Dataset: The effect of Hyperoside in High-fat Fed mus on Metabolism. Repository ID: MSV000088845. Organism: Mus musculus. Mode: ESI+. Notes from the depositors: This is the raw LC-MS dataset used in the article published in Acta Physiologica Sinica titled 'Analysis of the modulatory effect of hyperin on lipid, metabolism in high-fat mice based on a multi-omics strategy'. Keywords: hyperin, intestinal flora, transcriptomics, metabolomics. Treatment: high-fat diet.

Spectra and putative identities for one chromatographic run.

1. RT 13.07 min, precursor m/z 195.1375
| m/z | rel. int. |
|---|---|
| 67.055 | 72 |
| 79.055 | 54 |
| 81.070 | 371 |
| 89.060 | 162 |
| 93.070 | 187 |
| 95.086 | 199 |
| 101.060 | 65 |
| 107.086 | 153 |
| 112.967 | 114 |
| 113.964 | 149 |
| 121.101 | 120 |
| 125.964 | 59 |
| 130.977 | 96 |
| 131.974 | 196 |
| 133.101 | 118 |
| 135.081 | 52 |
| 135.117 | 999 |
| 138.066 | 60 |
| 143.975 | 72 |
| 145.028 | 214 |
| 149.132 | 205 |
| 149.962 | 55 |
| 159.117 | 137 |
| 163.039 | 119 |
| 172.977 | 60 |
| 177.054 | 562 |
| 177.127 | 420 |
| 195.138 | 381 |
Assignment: Likely formula C12H18O2 ([M+H]+, ion C12H19O2+). Likely class: Lactones. Estimated probability 0.91.
Peaks: 67.055 = C5H7+; 79.055 = C6H7+; 81.070 = C6H9+; 93.070 = C7H9+; 95.086 = C7H11+; 101.060 = C5H9O2+ (C7H10 lost); 107.086 = C8H11+ (C4H8O2 lost); 121.101 = C9H13+ (C3H6O2 lost); 133.101 = C10H13+ (C2H6O2 lost); 135.081 = C9H11O+ (C3H8O lost); 135.117 = C10H15+ (C2H4O2 lost); 149.132 = C11H17+ (CH2O2 lost); 159.117 = C12H15+ (2 H2O lost); 177.127 = C12H17O+ (H2O lost); 195.138 = C12H19O2+ (precursor)

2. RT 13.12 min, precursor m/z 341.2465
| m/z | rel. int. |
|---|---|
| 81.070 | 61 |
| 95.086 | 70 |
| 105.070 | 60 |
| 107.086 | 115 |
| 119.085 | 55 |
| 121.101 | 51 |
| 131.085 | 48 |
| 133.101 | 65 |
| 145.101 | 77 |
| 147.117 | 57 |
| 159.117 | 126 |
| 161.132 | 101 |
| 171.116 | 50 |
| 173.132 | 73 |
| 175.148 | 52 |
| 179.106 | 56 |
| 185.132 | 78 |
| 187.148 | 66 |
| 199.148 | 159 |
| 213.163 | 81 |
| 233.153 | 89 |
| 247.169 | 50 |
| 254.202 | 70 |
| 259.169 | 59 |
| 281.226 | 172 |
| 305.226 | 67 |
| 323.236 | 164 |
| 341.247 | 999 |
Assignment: Ion formula C23H33O2+; adduct and structure open. Estimated probability 1.00.
Peaks: 81.070 = C6H9+; 95.086 = C7H11+; 105.070 = C8H9+; 107.086 = C8H11+; 119.085 = C9H11+; 121.101 = C9H13+; 131.085 = C10H11+; 133.101 = C10H13+; 145.101 = C11H13+; 147.117 = C11H15+; 159.117 = C12H15+; 161.132 = C12H17+; 171.116 = C13H15+; 173.132 = C13H17+; 175.148 = C13H19+; 179.106 = C11H15O2+; 185.132 = C14H17+; 187.148 = C14H19+; 199.148 = C15H19+; 213.163 = C16H21+; 233.153 = C15H21O2+; 247.169 = C16H23O2+ (C7H10 lost); 254.202 = C19H26+•; 259.169 = C17H23O2+ (C6H10 lost); 281.226 = C21H29+ (C2H4O2 lost); 305.226 = C23H29+ (2 H2O lost); 323.236 = C23H31O+ (H2O lost); 341.247 = C23H33O2+ (precursor)

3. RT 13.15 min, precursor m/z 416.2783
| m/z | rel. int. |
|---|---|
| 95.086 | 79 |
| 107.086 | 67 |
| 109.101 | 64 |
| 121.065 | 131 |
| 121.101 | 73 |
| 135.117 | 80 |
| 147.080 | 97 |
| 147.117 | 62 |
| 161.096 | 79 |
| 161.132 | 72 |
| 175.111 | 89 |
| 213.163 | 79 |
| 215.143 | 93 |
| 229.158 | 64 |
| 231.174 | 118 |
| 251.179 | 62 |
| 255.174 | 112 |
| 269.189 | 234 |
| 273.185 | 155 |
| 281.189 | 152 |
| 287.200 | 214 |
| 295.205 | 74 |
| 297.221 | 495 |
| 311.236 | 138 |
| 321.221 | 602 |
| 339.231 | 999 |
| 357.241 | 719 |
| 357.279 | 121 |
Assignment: Ion formula C25H38NO4+; adduct and structure open. Estimated probability 0.96.
Peaks: 95.086 = C7H11+; 107.086 = C8H11+; 109.101 = C8H13+; 121.065 = C8H9O+; 121.101 = C9H13+; 135.117 = C10H15+; 147.080 = C10H11O+; 147.117 = C11H15+; 161.096 = C11H13O+; 161.132 = C12H17+; 175.111 = C12H15O+; 213.163 = C16H21+; 215.143 = C15H19O+; 229.158 = C16H21O+; 231.174 = C16H23O+; 251.179 = C19H23+; 255.174 = C18H23O+; 269.189 = C19H25O+; 273.185 = C18H25O2+; 281.189 = C20H25O+; 287.200 = C19H27O2+; 295.205 = C21H27O+; 297.221 = C21H29O+; 311.236 = C22H31O+; 321.221 = C23H29O+ (C2H9NO3 lost); 339.231 = C23H31O2+ (C2H7NO2 lost); 357.241 = C23H33O3+ (C2H5NO lost); 357.279 = C24H37O2+ (CHNO2 lost)

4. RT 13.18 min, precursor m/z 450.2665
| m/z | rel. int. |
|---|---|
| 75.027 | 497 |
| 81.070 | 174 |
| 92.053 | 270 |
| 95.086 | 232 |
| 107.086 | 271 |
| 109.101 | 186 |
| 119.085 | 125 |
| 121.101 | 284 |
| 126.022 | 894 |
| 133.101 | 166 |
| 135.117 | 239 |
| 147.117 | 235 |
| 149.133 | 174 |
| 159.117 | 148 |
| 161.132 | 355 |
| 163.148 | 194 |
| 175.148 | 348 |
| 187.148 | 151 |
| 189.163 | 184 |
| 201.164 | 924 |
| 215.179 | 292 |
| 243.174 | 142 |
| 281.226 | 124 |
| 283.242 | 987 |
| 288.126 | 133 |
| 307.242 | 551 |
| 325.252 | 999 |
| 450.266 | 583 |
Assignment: C25H43NO6S, [M+H-2H2O]+, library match (level 2). SMILES CC(CC(=O)NCCS(=O)(=O)O)C1CCC2C3C(O)CC4CC(O)CCC4(C)C3CCC12C.
Peaks: 107.086 = C8H11+; 109.101 = C8H13+; 119.085 = C9H11+; 121.101 = C9H13+; 126.022 = C2H8NO3S+; 133.101 = C10H13+; 135.117 = C10H15+; 147.117 = C11H15+; 149.133 = C11H17+; 159.117 = C12H15+; 161.132 = C12H17+; 163.148 = C12H19+; 175.148 = C13H19+; 187.148 = C14H19+; 189.163 = C14H21+; 201.164 = C15H21+; 215.179 = C16H23+; 243.174 = C17H23O+; 281.226 = C21H29+; 283.242 = C21H31+; 288.126 = C13H22NO4S+; 307.242 = C23H31+; 325.252 = C23H33O+; 450.266 = C25H40NO4S+ (precursor)

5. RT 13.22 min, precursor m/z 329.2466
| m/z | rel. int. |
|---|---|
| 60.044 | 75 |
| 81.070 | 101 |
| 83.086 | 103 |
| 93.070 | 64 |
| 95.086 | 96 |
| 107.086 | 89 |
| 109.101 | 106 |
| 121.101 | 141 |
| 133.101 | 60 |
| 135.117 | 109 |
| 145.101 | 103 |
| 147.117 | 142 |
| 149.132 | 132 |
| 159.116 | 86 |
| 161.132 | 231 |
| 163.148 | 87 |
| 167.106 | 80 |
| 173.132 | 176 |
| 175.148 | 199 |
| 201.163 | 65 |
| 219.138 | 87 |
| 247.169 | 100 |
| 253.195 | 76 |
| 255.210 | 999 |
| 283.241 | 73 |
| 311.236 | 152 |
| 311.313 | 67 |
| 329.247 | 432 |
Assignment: Ion formula C22H33O2+; adduct and structure open. Estimated probability 1.00.
Peaks: 81.070 = C6H9+; 83.086 = C6H11+; 93.070 = C7H9+; 95.086 = C7H11+; 107.086 = C8H11+; 109.101 = C8H13+; 121.101 = C9H13+; 133.101 = C10H13+; 135.117 = C10H15+; 145.101 = C11H13+; 147.117 = C11H15+; 149.132 = C11H17+; 159.116 = C12H15+; 161.132 = C12H17+; 163.148 = C12H19+; 167.106 = C10H15O2+; 173.132 = C13H17+; 175.148 = C13H19+; 201.163 = C15H21+; 219.138 = C14H19O2+; 247.169 = C16H23O2+ (C6H10 lost); 253.195 = C19H25+ (C3H8O2 lost); 255.210 = C19H27+ (C3H6O2 lost); 311.236 = C22H31O+ (H2O lost); 329.247 = C22H33O2+ (precursor)

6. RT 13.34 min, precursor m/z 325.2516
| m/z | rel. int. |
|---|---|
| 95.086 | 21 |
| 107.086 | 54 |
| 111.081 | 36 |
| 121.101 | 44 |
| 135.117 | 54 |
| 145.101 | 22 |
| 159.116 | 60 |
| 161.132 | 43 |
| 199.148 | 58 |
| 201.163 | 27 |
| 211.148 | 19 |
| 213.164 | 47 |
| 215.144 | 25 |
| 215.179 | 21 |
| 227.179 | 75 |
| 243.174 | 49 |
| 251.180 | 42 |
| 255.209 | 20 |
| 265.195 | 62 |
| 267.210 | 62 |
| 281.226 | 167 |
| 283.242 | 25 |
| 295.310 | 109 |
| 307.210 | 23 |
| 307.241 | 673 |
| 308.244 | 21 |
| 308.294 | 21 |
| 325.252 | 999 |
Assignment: Ion formula C23H33O+; adduct and structure open. Estimated probability 0.95.
Peaks: 107.086 = C8H11+; 111.081 = C7H11O+; 121.101 = C9H13+; 135.117 = C10H15+; 159.116 = C12H15+; 161.132 = C12H17+; 199.148 = C15H19+; 201.163 = C15H21+; 213.164 = C16H21+; 227.179 = C17H23+ (C6H10O lost); 243.174 = C17H23O+ (C6H10 lost); 251.180 = C19H23+ (C4H10O lost); 265.195 = C20H25+ (C3H8O lost); 267.210 = C20H27+ (C3H6O lost); 281.226 = C21H29+ (C2H4O lost); 307.241 = C23H31+ (H2O lost); 325.252 = C23H33O+ (precursor)

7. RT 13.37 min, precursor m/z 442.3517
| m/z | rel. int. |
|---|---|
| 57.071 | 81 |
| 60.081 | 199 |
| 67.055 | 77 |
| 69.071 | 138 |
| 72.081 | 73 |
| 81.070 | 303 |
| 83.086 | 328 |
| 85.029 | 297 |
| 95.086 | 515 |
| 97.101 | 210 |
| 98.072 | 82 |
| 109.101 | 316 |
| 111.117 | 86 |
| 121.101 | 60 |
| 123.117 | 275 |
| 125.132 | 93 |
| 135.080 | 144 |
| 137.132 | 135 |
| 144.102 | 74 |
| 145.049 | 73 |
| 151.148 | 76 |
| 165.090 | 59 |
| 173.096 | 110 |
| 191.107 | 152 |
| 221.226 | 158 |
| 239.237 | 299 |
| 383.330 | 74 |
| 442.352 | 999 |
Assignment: acylcarnitine; CAR 18:1;O; C25H47NO5; [M+H]+.
Peaks: 57.071 = C4H9+; 60.081 = C3H10N+; 67.055 = C5H7+; 69.071 = C5H9+; 72.081 = C4H10N+; 81.070 = C6H9+; 83.086 = C6H11+; 85.029 = C4H5O2+; 95.086 = C7H11+; 97.101 = C7H13+; 109.101 = C8H13+; 111.117 = C8H15+; 121.101 = C9H13+; 123.117 = C9H15+; 125.132 = C9H17+; 135.080 = C9H11O+; 137.132 = C10H17+; 144.102 = C7H14NO2+; 145.049 = C6H9O4+; 151.148 = C11H19+; 165.090 = C10H13O2+; 173.096 = C12H13O+; 191.107 = C12H15O2+; 221.226 = C16H29+; 239.237 = C16H31O+; 442.352 = C25H48NO5+ (precursor)

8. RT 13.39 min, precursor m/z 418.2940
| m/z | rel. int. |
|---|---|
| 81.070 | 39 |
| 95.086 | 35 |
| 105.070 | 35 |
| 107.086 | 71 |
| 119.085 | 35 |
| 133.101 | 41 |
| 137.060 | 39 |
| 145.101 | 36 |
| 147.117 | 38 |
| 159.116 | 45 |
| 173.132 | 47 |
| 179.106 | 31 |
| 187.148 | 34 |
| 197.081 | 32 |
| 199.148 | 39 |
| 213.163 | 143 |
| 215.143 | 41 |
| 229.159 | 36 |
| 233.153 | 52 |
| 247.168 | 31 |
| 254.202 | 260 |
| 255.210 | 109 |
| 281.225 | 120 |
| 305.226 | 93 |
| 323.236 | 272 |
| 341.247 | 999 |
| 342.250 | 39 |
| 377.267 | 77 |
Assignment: Ion formula C25H40NO4+; adduct and structure open. Estimated probability 0.94.
Peaks: 107.086 = C8H11+; 133.101 = C10H13+; 159.116 = C12H15+; 173.132 = C13H17+; 213.163 = C16H21+; 215.143 = C15H19O+; 233.153 = C15H21O2+; 254.202 = C19H26+•; 255.210 = C19H27+; 281.225 = C21H29+; 305.226 = C23H29+; 323.236 = C23H31O+ (C2H9NO3 lost); 341.247 = C23H33O2+ (C2H7NO2 lost); 377.267 = C23H37O4+ (C2H3N lost)

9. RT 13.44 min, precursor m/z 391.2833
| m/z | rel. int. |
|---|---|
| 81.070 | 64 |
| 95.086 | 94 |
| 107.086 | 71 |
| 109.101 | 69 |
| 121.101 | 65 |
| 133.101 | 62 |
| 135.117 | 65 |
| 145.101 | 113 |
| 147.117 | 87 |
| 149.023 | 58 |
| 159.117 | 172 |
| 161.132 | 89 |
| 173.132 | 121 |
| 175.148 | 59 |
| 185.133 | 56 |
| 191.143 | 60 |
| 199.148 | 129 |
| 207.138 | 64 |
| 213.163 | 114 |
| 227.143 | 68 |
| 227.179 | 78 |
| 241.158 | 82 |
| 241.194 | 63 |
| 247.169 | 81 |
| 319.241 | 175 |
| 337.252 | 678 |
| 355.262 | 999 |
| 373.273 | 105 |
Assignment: Likely formula C24H38O4 ([M+H]+, ion C24H39O4+). Estimated probability 0.78.
Chance of each structure for C24H38O4 [M+H]+: CC(CCC(=O)O)C1CCC2C3CC(=O)C4CC(O)CCC4(C)C3CCC12C 0.09; 3beta,7beta-Dihydroxychol-5-en-24-oic Acid, CC(CCC(=O)O)C1CCC2C3C(O)C=C4CC(O)CCC4(C)C3CCC12C 0.05; none of these 0.86
Peaks: 81.070 = C6H9+; 95.086 = C7H11+; 107.086 = C8H11+; 109.101 = C8H13+; 121.101 = C9H13+; 133.101 = C10H13+; 135.117 = C10H15+; 145.101 = C11H13+; 147.117 = C11H15+; 149.023 = C8H5O3+; 159.117 = C12H15+; 161.132 = C12H17+; 173.132 = C13H17+; 175.148 = C13H19+; 185.133 = C14H17+; 191.143 = C13H19O+; 199.148 = C15H19+; 207.138 = C13H19O2+; 213.163 = C16H21+; 227.179 = C17H23+; 241.194 = C18H25+; 247.169 = C16H23O2+; 319.241 = C24H31+ (H8O4 lost); 337.252 = C24H33O+ (3 H2O lost); 355.262 = C24H35O2+ (2 H2O lost); 373.273 = C24H37O3+ (H2O lost)

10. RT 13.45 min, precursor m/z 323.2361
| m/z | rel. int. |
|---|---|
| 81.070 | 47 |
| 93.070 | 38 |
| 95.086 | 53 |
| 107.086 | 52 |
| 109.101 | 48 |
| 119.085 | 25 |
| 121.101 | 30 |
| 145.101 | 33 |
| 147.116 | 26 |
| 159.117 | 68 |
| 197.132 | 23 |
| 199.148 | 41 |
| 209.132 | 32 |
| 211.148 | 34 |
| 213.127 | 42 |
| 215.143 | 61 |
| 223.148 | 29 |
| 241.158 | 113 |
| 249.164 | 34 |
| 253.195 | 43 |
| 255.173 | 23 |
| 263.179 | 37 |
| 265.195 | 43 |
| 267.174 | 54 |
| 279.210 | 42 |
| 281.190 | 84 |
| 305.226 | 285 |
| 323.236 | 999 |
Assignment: Ion formula C23H31O+; adduct and structure open. Estimated probability 0.97. Possibly an in-source product of 8.
Peaks: 81.070 = C6H9+; 93.070 = C7H9+; 95.086 = C7H11+; 107.086 = C8H11+; 109.101 = C8H13+; 119.085 = C9H11+; 121.101 = C9H13+; 145.101 = C11H13+; 147.116 = C11H15+; 159.117 = C12H15+; 197.132 = C15H17+; 199.148 = C15H19+; 209.132 = C16H17+; 211.148 = C16H19+; 213.127 = C15H17O+; 215.143 = C15H19O+; 223.148 = C17H19+; 241.158 = C17H21O+ (C6H10 lost); 249.164 = C19H21+ (C4H10O lost); 253.195 = C19H25+ (C4H6O lost); 255.173 = C18H23O+ (C5H8 lost); 263.179 = C20H23+ (C3H8O lost); 265.195 = C20H25+ (C3H6O lost); 267.174 = C19H23O+ (C4H8 lost); 279.210 = C21H27+ (C2H4O lost); 281.190 = C20H25O+ (C3H6 lost); 305.226 = C23H29+ (H2O lost); 323.236 = C23H31O+ (precursor)

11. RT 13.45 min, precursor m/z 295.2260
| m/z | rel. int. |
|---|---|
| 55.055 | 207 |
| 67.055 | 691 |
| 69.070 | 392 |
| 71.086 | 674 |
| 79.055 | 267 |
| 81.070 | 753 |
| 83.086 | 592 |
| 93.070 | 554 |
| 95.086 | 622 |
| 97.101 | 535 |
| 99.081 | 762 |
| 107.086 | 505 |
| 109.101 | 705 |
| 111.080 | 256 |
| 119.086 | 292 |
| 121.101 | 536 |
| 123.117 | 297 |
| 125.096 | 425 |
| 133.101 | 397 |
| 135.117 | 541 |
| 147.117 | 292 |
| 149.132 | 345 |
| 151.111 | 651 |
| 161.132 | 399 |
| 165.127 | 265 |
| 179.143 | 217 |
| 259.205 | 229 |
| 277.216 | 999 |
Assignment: Ion formula C18H31O3+; adduct and structure open. Estimated probability 1.00.
Peaks: 55.055 = C4H7+; 67.055 = C5H7+; 69.070 = C5H9+; 71.086 = C5H11+; 79.055 = C6H7+; 81.070 = C6H9+; 83.086 = C6H11+; 93.070 = C7H9+; 95.086 = C7H11+; 97.101 = C7H13+; 99.081 = C6H11O+; 107.086 = C8H11+; 109.101 = C8H13+; 111.080 = C7H11O+; 119.086 = C9H11+; 121.101 = C9H13+; 123.117 = C9H15+; 125.096 = C8H13O+; 133.101 = C10H13+; 135.117 = C10H15+; 147.117 = C11H15+; 149.132 = C11H17+; 151.111 = C10H15O+; 161.132 = C12H17+; 165.127 = C11H17O+; 179.143 = C12H19O+; 259.205 = C18H27O+ (2 H2O lost); 277.216 = C18H29O2+ (H2O lost)

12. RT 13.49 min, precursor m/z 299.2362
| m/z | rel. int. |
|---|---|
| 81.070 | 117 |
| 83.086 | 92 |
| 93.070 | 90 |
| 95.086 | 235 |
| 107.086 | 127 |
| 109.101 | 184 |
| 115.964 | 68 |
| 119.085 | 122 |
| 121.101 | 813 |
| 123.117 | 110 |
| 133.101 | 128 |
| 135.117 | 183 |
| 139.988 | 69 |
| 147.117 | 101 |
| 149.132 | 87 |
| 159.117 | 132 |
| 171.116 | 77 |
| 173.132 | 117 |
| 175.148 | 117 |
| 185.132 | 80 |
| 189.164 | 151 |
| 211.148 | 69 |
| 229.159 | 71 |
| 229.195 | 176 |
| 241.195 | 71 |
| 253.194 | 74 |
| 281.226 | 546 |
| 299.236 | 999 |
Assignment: Ion formula C21H31O+; adduct and structure open. Estimated probability 1.00.
Peaks: 81.070 = C6H9+; 83.086 = C6H11+; 93.070 = C7H9+; 95.086 = C7H11+; 107.086 = C8H11+; 109.101 = C8H13+; 119.085 = C9H11+; 121.101 = C9H13+; 123.117 = C9H15+; 133.101 = C10H13+; 135.117 = C10H15+; 147.117 = C11H15+; 149.132 = C11H17+; 159.117 = C12H15+; 171.116 = C13H15+; 173.132 = C13H17+; 175.148 = C13H19+; 185.132 = C14H17+; 189.164 = C14H21+; 211.148 = C16H19+ (C5H12O lost); 229.159 = C16H21O+ (C5H10 lost); 229.195 = C17H25+ (C4H6O lost); 241.195 = C18H25+ (C3H6O lost); 253.194 = C19H25+ (C2H6O lost); 281.226 = C21H29+ (H2O lost); 299.236 = C21H31O+ (precursor)

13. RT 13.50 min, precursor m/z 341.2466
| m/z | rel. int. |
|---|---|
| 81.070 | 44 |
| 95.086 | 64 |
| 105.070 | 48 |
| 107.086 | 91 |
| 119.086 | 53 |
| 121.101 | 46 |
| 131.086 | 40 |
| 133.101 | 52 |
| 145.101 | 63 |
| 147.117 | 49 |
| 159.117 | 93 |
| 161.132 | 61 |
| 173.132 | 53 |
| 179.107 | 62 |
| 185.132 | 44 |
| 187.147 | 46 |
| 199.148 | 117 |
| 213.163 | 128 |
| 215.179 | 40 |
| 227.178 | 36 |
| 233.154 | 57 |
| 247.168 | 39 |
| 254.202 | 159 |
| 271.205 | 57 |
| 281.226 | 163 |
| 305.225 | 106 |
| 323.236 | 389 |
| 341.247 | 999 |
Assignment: Ion formula C23H33O2+; adduct and structure open. Estimated probability 0.99.
Peaks: 81.070 = C6H9+; 95.086 = C7H11+; 105.070 = C8H9+; 107.086 = C8H11+; 119.086 = C9H11+; 121.101 = C9H13+; 131.086 = C10H11+; 133.101 = C10H13+; 145.101 = C11H13+; 147.117 = C11H15+; 159.117 = C12H15+; 161.132 = C12H17+; 173.132 = C13H17+; 179.107 = C11H15O2+; 185.132 = C14H17+; 187.147 = C14H19+; 199.148 = C15H19+; 213.163 = C16H21+; 215.179 = C16H23+; 233.154 = C15H21O2+; 254.202 = C19H26+•; 271.205 = C19H27O+ (C4H6O lost); 281.226 = C21H29+ (C2H4O2 lost); 305.225 = C23H29+ (2 H2O lost); 323.236 = C23H31O+ (H2O lost); 341.247 = C23H33O2+ (precursor)

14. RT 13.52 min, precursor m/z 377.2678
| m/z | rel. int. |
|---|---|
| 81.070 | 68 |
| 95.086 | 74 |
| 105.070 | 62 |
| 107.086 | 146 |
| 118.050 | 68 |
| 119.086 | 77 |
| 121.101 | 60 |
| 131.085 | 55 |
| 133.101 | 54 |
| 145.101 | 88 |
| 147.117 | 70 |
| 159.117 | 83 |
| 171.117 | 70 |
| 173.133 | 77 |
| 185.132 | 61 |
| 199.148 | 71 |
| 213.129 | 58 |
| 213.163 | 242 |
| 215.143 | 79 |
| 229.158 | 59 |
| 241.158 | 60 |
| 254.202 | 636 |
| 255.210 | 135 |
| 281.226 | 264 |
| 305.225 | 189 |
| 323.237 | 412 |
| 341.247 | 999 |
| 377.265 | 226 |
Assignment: Ion formula C23H37O4+; adduct and structure open. Estimated probability 1.00.
Peaks: 81.070 = C6H9+; 95.086 = C7H11+; 105.070 = C8H9+; 107.086 = C8H11+; 119.086 = C9H11+; 121.101 = C9H13+; 131.085 = C10H11+; 133.101 = C10H13+; 145.101 = C11H13+; 147.117 = C11H15+; 159.117 = C12H15+; 171.117 = C13H15+; 173.133 = C13H17+; 185.132 = C14H17+; 199.148 = C15H19+; 213.163 = C16H21+; 215.143 = C15H19O+; 229.158 = C16H21O+; 254.202 = C19H26+•; 255.210 = C19H27+; 281.226 = C21H29+ (C2H8O4 lost); 305.225 = C23H29+ (H8O4 lost); 323.237 = C23H31O+ (3 H2O lost); 341.247 = C23H33O2+ (2 H2O lost); 377.265 = C23H37O4+ (precursor)

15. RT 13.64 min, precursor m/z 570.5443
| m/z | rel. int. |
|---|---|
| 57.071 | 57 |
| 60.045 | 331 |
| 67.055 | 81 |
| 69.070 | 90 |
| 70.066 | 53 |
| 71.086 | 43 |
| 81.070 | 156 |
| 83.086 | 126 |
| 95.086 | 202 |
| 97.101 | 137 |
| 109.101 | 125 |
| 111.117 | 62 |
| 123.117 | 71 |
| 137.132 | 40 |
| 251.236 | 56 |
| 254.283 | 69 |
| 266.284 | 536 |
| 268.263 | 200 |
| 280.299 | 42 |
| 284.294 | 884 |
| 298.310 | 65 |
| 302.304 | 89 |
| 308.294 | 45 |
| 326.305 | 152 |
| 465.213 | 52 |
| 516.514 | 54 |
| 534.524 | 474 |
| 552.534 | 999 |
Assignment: Likely formula C35H71NO4 ([M+H]+, ion C35H72NO4+). Estimated probability 0.98.
Peaks: 57.071 = C4H9+; 60.045 = C2H6NO+; 67.055 = C5H7+; 69.070 = C5H9+; 70.066 = C4H8N+; 71.086 = C5H11+; 81.070 = C6H9+; 83.086 = C6H11+; 95.086 = C7H11+; 97.101 = C7H13+; 109.101 = C8H13+; 111.117 = C8H15+; 123.117 = C9H15+; 251.236 = C17H31O+; 254.283 = C17H36N+; 266.284 = C18H36N+; 268.263 = C17H34NO+; 280.299 = C19H38N+; 284.294 = C18H38NO+; 298.310 = C19H40NO+; 302.304 = C18H40NO2+; 308.294 = C20H38NO+; 326.305 = C20H40NO2+; 516.514 = C35H66NO+ (3 H2O lost); 534.524 = C35H68NO2+ (2 H2O lost); 552.534 = C35H70NO3+ (H2O lost)

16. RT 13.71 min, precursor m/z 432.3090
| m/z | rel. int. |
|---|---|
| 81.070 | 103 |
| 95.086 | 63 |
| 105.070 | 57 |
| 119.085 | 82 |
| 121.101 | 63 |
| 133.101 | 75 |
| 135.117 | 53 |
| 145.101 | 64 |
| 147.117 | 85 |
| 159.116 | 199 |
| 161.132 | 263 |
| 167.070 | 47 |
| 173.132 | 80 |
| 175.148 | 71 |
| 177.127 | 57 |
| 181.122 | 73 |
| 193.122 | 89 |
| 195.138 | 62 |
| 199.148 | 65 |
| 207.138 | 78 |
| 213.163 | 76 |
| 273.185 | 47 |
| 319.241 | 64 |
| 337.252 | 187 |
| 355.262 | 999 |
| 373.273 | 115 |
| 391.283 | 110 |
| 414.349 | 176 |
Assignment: Ion formula C26H42NO4+; adduct and structure open. Likely class: Steroids and steroid derivatives. Estimated probability 0.97.
Peaks: 81.070 = C6H9+; 95.086 = C7H11+; 105.070 = C8H9+; 119.085 = C9H11+; 121.101 = C9H13+; 133.101 = C10H13+; 135.117 = C10H15+; 145.101 = C11H13+; 147.117 = C11H15+; 159.116 = C12H15+; 161.132 = C12H17+; 167.070 = C9H11O3+; 173.132 = C13H17+; 175.148 = C13H19+; 177.127 = C12H17O+; 181.122 = C11H17O2+; 193.122 = C12H17O2+; 195.138 = C12H19O2+; 199.148 = C15H19+; 207.138 = C13H19O2+; 213.163 = C16H21+; 273.185 = C18H25O2+; 319.241 = C24H31+; 337.252 = C24H33O+ (C2H9NO3 lost); 355.262 = C24H35O2+ (C2H7NO2 lost); 373.273 = C24H37O3+ (C2H5NO lost); 391.283 = C24H39O4+ (C2H3N lost)

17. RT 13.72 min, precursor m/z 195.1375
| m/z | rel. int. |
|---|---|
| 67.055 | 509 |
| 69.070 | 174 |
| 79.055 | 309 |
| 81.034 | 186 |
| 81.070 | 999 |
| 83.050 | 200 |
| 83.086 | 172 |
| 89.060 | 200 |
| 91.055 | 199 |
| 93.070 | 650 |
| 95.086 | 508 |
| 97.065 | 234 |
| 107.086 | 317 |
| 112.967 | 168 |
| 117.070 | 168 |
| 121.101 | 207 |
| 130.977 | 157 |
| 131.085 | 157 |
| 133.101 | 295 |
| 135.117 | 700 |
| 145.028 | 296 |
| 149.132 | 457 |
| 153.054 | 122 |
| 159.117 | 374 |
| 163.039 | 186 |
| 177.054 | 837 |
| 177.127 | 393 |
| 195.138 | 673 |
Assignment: Ion formula C12H19O2+; adduct and structure open. Estimated probability 1.00.
Peaks: 67.055 = C5H7+; 69.070 = C5H9+; 79.055 = C6H7+; 81.034 = C5H5O+; 81.070 = C6H9+; 83.050 = C5H7O+; 83.086 = C6H11+; 91.055 = C7H7+; 93.070 = C7H9+; 95.086 = C7H11+; 97.065 = C6H9O+ (C6H10O lost); 107.086 = C8H11+ (C4H8O2 lost); 117.070 = C9H9+ (C3H10O2 lost); 121.101 = C9H13+ (C3H6O2 lost); 131.085 = C10H11+ (C2H8O2 lost); 133.101 = C10H13+ (C2H6O2 lost); 135.117 = C10H15+ (C2H4O2 lost); 149.132 = C11H17+ (CH2O2 lost); 159.117 = C12H15+ (2 H2O lost); 177.127 = C12H17O+ (H2O lost); 195.138 = C12H19O2+ (precursor)

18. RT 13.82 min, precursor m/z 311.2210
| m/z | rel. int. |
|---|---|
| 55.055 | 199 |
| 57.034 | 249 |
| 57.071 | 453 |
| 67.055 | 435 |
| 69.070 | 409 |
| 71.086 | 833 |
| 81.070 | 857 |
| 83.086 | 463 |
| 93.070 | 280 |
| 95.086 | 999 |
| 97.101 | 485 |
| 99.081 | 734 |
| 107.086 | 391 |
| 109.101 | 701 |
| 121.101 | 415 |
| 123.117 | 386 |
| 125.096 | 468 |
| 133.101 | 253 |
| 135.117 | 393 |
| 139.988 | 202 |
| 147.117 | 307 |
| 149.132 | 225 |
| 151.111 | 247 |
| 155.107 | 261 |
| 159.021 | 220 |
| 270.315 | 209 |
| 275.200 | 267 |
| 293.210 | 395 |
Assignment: Ion formula C18H31O4+; adduct and structure open. Estimated probability 1.00.
Chance of each structure for C18H30O4 [M+H]+: Sterebin A, CC(=O)C=CC1C(C)(O)C(O)C(O)C2C(C)(C)CCCC21C 0.07; 12-[(Z)-1-hydroxyhex-3-enoxy]dodeca-9,11-dienoic acid, CCC=CCC(O)OC=CC=CCCCCCCCC(=O)O 0.05; none of these 0.88
Peaks: 55.055 = C4H7+; 57.034 = C3H5O+; 57.071 = C4H9+; 67.055 = C5H7+; 69.070 = C5H9+; 71.086 = C5H11+; 81.070 = C6H9+; 83.086 = C6H11+; 93.070 = C7H9+; 95.086 = C7H11+; 97.101 = C7H13+; 99.081 = C6H11O+; 107.086 = C8H11+; 109.101 = C8H13+; 121.101 = C9H13+; 123.117 = C9H15+; 125.096 = C8H13O+; 133.101 = C10H13+; 135.117 = C10H15+; 147.117 = C11H15+; 149.132 = C11H17+; 151.111 = C10H15O+; 155.107 = C9H15O2+; 275.200 = C18H27O2+ (2 H2O lost)

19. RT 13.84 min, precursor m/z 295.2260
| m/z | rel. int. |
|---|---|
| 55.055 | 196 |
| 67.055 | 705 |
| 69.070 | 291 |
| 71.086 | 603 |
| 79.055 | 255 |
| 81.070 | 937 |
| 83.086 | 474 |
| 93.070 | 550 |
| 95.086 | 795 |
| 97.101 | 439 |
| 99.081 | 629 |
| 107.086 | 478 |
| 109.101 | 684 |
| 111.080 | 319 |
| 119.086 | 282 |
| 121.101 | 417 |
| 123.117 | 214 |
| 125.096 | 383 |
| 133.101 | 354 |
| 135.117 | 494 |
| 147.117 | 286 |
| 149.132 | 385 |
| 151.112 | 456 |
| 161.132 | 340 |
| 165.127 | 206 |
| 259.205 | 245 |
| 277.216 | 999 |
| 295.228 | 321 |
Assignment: Ion formula C18H31O3+; adduct and structure open. Estimated probability 1.00.
Peaks: 55.055 = C4H7+; 67.055 = C5H7+; 69.070 = C5H9+; 71.086 = C5H11+; 79.055 = C6H7+; 81.070 = C6H9+; 83.086 = C6H11+; 93.070 = C7H9+; 95.086 = C7H11+; 97.101 = C7H13+; 99.081 = C6H11O+; 107.086 = C8H11+; 109.101 = C8H13+; 111.080 = C7H11O+; 119.086 = C9H11+; 121.101 = C9H13+; 123.117 = C9H15+; 125.096 = C8H13O+; 133.101 = C10H13+; 135.117 = C10H15+; 147.117 = C11H15+; 149.132 = C11H17+; 151.112 = C10H15O+; 161.132 = C12H17+; 165.127 = C11H17O+; 259.205 = C18H27O+ (2 H2O lost); 277.216 = C18H29O2+ (H2O lost); 295.228 = C18H31O3+ (precursor)

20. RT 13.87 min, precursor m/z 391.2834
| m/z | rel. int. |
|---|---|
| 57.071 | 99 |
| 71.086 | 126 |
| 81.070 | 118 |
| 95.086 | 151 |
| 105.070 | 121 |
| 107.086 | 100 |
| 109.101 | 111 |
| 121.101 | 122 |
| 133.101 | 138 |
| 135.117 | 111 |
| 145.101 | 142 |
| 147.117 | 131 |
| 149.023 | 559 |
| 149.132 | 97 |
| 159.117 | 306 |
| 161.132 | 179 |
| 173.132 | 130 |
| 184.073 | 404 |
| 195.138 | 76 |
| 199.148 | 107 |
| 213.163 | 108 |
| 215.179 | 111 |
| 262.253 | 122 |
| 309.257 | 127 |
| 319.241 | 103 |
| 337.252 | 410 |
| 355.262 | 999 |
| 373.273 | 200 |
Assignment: Level 4: C24H39O4+.
Peaks: 57.071 = C4H9+; 71.086 = C5H11+; 81.070 = C6H9+; 95.086 = C7H11+; 105.070 = C8H9+; 107.086 = C8H11+; 109.101 = C8H13+; 121.101 = C9H13+; 133.101 = C10H13+; 135.117 = C10H15+; 145.101 = C11H13+; 147.117 = C11H15+; 149.023 = C8H5O3+; 149.132 = C11H17+; 159.117 = C12H15+; 161.132 = C12H17+; 173.132 = C13H17+; 184.073 = C9H12O4+•; 195.138 = C12H19O2+; 199.148 = C15H19+; 213.163 = C16H21+; 215.179 = C16H23+; 309.257 = C23H33+ (CH6O4 lost); 319.241 = C24H31+ (H8O4 lost); 337.252 = C24H33O+ (3 H2O lost); 355.262 = C24H35O2+ (2 H2O lost); 373.273 = C24H37O3+ (H2O lost)

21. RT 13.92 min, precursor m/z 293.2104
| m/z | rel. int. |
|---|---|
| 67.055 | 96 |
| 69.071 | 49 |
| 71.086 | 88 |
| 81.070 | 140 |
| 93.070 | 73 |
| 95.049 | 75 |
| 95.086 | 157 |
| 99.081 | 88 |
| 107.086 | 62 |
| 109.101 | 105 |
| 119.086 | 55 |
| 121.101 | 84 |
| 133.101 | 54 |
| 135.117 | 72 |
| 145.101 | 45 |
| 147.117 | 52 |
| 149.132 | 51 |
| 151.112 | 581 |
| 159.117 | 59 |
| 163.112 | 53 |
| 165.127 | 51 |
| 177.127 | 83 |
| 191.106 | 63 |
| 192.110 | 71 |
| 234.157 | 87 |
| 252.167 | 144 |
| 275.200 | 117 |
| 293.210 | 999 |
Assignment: Ion formula C18H29O3+; adduct and structure open. Estimated probability 1.00.
Peaks: 67.055 = C5H7+; 69.071 = C5H9+; 71.086 = C5H11+; 81.070 = C6H9+; 93.070 = C7H9+; 95.049 = C6H7O+; 95.086 = C7H11+; 99.081 = C6H11O+; 107.086 = C8H11+; 109.101 = C8H13+; 119.086 = C9H11+; 121.101 = C9H13+; 133.101 = C10H13+; 135.117 = C10H15+; 145.101 = C11H13+; 147.117 = C11H15+; 149.132 = C11H17+; 151.112 = C10H15O+; 159.117 = C12H15+; 163.112 = C11H15O+; 165.127 = C11H17O+; 177.127 = C12H17O+; 191.106 = C12H15O2+; 275.200 = C18H27O2+ (H2O lost); 293.210 = C18H29O3+ (precursor)

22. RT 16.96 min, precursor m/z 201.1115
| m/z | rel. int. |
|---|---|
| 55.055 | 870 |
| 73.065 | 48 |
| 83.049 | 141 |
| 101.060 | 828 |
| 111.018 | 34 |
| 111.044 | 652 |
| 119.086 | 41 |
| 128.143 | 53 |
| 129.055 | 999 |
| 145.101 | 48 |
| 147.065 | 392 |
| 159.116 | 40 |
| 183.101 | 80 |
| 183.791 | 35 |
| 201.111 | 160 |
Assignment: Ion formula C10H17O4+; adduct and structure open. Estimated probability 1.00.
Peaks: 55.055 = C4H7+; 73.065 = C4H9O+; 83.049 = C5H7O+; 101.060 = C5H9O2+; 111.044 = C6H7O2+ (C4H10O2 lost); 119.086 = C9H11+ (CH6O4 lost); 129.055 = C6H9O3+ (C4H8O lost); 147.065 = C6H11O4+ (C4H6 lost); 183.101 = C10H15O3+ (H2O lost); 201.111 = C10H17O4+ (precursor)

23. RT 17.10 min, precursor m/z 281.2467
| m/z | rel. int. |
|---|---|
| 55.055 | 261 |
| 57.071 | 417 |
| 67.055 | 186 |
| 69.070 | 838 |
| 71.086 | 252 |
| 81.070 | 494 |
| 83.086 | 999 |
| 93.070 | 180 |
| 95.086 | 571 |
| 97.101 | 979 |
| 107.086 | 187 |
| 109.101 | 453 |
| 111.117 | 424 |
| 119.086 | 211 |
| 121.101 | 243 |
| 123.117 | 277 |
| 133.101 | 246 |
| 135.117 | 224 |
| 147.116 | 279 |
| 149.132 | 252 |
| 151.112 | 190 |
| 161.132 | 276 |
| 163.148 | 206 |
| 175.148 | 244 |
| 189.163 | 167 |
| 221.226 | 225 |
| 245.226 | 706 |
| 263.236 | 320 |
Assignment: Ion formula C18H33O2+; adduct and structure open. Estimated probability 1.00.
Peaks: 55.055 = C4H7+; 57.071 = C4H9+; 67.055 = C5H7+; 69.070 = C5H9+; 71.086 = C5H11+; 81.070 = C6H9+; 83.086 = C6H11+; 93.070 = C7H9+; 95.086 = C7H11+; 97.101 = C7H13+; 107.086 = C8H11+; 109.101 = C8H13+; 111.117 = C8H15+; 119.086 = C9H11+; 121.101 = C9H13+; 123.117 = C9H15+; 133.101 = C10H13+; 135.117 = C10H15+; 147.116 = C11H15+; 149.132 = C11H17+; 151.112 = C10H15O+; 163.148 = C12H19+; 221.226 = C16H29+ (C2H4O2 lost); 245.226 = C18H29+ (2 H2O lost); 263.236 = C18H31O+ (H2O lost)

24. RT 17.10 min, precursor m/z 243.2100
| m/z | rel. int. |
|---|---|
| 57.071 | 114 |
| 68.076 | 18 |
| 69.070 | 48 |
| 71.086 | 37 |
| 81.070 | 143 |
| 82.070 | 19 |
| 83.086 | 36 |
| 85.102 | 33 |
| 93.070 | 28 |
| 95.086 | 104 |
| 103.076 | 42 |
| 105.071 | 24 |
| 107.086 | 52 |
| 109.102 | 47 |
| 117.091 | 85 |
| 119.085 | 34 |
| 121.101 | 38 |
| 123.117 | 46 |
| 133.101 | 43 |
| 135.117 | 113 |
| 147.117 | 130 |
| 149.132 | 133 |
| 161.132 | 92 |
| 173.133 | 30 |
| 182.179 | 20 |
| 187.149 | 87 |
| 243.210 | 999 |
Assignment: Ion formula C18H27+; adduct and structure open. Estimated probability 1.00.
Peaks: 57.071 = C4H9+; 69.070 = C5H9+; 71.086 = C5H11+; 81.070 = C6H9+; 83.086 = C6H11+; 85.102 = C6H13+; 93.070 = C7H9+; 95.086 = C7H11+; 105.071 = C8H9+; 107.086 = C8H11+; 109.102 = C8H13+; 119.085 = C9H11+; 121.101 = C9H13+; 123.117 = C9H15+; 133.101 = C10H13+; 135.117 = C10H15+; 147.117 = C11H15+ (C7H12 lost); 149.132 = C11H17+ (C7H10 lost); 161.132 = C12H17+ (C6H10 lost); 173.133 = C13H17+ (C5H10 lost); 187.149 = C14H19+ (C4H8 lost); 243.210 = C18H27+ (precursor)

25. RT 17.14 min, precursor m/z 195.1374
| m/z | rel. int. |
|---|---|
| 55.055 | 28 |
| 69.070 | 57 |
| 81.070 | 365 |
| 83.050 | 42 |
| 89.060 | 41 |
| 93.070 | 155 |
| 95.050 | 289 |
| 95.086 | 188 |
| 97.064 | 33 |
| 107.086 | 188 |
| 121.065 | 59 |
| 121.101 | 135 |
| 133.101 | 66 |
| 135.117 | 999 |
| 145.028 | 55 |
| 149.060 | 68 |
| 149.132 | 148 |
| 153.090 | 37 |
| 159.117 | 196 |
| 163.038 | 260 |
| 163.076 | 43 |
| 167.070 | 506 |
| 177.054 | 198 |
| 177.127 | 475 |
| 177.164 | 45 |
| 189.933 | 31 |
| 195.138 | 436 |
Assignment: Likely formula C12H18O2 ([M+H]+, ion C12H19O2+). Estimated probability 0.91.
Peaks: 69.070 = C5H9+; 81.070 = C6H9+; 83.050 = C5H7O+; 93.070 = C7H9+; 95.050 = C6H7O+; 95.086 = C7H11+; 107.086 = C8H11+ (C4H8O2 lost); 121.065 = C8H9O+ (C4H10O lost); 121.101 = C9H13+ (C3H6O2 lost); 133.101 = C10H13+ (C2H6O2 lost); 135.117 = C10H15+ (C2H4O2 lost); 149.132 = C11H17+ (CH2O2 lost); 159.117 = C12H15+ (2 H2O lost); 177.127 = C12H17O+ (H2O lost); 195.138 = C12H19O2+ (precursor)
